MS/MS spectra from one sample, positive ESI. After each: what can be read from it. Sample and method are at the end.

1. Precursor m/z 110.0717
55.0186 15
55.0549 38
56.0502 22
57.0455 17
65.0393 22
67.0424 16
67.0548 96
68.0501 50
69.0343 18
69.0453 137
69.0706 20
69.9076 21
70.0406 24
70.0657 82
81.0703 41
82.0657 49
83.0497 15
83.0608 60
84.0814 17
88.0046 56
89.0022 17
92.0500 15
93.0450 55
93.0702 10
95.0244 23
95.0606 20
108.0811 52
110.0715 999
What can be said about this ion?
The ion is C5H8N3+. Estimated probability 0.95. It comes off at 338 s.
Annotated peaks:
- m/z 55.0549 C4H7+ loss of CHN3
- m/z 56.0502 C3H6N+ loss of C2H2N2
- m/z 57.0455 C2H5N2+ loss of C3H3N
- m/z 68.0501 C4H6N+ loss of CH2N2
- m/z 69.0453 C3H5N2+ loss of C2H3N
- m/z 70.0657 C4H8N+ loss of CN2
- m/z 83.0608 C4H7N2+ loss of HCN
- m/z 93.0450 C5H5N2+ loss of NH3
- m/z 110.0715 C5H8N3+ (precursor)

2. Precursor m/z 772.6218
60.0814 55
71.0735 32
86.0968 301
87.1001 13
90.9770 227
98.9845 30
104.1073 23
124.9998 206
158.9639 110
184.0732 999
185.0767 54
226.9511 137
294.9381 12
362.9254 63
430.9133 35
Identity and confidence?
Lipid: PC O-36:2 (C44H86NO7P, [M+H]+). Sum composition; the individual chains are not resolved. It comes off at 339 s.
Annotated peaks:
- m/z 60.0814 C3H10N+
- m/z 86.0968 C5H12N+
- m/z 124.9998 C2H6O4P+
- m/z 184.0732 C5H15NO4P+

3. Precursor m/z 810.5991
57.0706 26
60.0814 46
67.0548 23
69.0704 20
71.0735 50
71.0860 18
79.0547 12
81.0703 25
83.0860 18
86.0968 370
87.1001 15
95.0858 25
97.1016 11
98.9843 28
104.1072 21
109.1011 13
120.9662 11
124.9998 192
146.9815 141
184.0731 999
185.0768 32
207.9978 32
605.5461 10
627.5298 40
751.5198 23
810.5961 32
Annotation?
C46H85NO8P+; most likely C46H84NO8P as [M+H]+. No structure assigned. Likely class: Glycerophospholipids. Estimated probability 0.94. It comes off at 339 s.
Annotated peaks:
- m/z 60.0814 C3H10N+
- m/z 86.0968 C5H12N+
- m/z 124.9998 C2H6O4P+
- m/z 184.0731 C5H15NO4P+
- m/z 810.5961 C46H85NO8P+ (precursor)

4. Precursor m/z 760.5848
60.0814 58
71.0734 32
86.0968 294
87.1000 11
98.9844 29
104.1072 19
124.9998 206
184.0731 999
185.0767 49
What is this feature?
[M+H]+ of PC 34:1, C42H82NO8P (rule-based lipid annotation). It comes off at 340 s.
Annotated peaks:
- m/z 60.0814 C3H10N+
- m/z 86.0968 C5H12N+
- m/z 124.9998 C2H6O4P+
- m/z 184.0731 C5H15NO4P+

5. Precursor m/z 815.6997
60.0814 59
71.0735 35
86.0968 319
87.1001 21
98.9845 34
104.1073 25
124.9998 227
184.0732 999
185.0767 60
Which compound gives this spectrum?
sphingomyelin; SM 42:1;O2; C47H95N2O6P; [M+H]+. It comes off at 340 s.
Annotated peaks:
- m/z 60.0814 C3H10N+
- m/z 86.0968 C5H12N+
- m/z 124.9998 C2H6O4P+
- m/z 184.0732 C5H15NO4P+

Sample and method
Sample origin: Mus musculus
Acquired on: Q Exactive Plus
Preparation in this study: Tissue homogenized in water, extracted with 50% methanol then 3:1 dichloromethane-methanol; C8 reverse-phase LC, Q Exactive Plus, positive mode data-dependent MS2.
Time: 10 days of treatment
Treatment: benznidazole
Material: large intestine tissue
Intestine segment position: C
Health: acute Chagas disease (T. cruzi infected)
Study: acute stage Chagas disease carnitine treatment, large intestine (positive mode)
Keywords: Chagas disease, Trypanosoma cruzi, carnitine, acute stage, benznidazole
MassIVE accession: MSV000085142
